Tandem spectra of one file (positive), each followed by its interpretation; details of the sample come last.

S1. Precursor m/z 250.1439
strong (>30%): 191.070 [C11H11O3+ (loss of C3H9N)] 250.144 [C14H20NO3+ (precursor)]
medium (5-30%): 117.070 [C9H9+ (loss of C5H11NO3)] 145.065 [C10H9O+ (loss of C4H11NO2)] 147.080 [C10H11O+ (loss of C4H9NO2)] 163.075 [C10H11O2+ (loss of C4H9NO)] 191.107 [C12H15O2+ (loss of C2H5NO)] 192.074 232.929
weak (<5%): 208.956
-> Ion formula C14H20NO3+; adduct and structure open. RT 0.6 min.

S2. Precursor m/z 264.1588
strong (>30%): 187.075 [C12H11O2+ (loss of C3H11NO)] 205.086 [C12H13O3+ (loss of C3H9N)] 264.159 [C15H22NO3+ (precursor)]
medium (5-30%): 145.065 [C10H9O+ (loss of C5H13NO2)] 159.080 [C11H11O+ (loss of C4H11NO2)] 177.092 [C11H13O2+ (loss of C4H9NO)] 188.078 206.089 232.929
weak (<5%): 161.096 [C11H13O+ (loss of C4H9NO2)]
-> Ion formula C15H22NO3+; adduct and structure open. RT 0.6 min.

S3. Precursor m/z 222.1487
strong (>30%): 149.024 163.039 163.076 [C10H11O2+ (loss of C3H9N)] 222.149 [C13H20NO2+ (precursor)]
medium (5-30%): 91.054 [C7H7+ (loss of C6H13NO2)] 119.049 [C8H7O+ (loss of C5H13NO)] 133.065 [C9H9O+ (loss of C4H11NO)] 145.065 [C10H9O+ (loss of C3H11NO)] 164.079 178.123 [C11H16NO+ (loss of C2H4O)]
-> Ion formula C13H20NO2+; adduct and structure open. RT 0.7 min.

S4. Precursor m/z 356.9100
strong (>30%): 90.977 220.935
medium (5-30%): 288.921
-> Not annotated. RT 7.7 min.

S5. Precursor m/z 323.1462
strong (>30%): 87.044 [C4H7O2+] 323.146 [C15H24NaO6+ (precursor)]
medium (5-30%): 186.912 251.125 [C12H20NaO4+ (loss of C3H4O2)]
weak (<5%): 126.103
-> Ion formula C15H24NaO6+; adduct and structure open. RT 9.4 min.

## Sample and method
Instrument: Q Exactive
This injection: run type: blank; method: positive mode
Title: Marine DOM Hawaii K-Bay Survey
Accession: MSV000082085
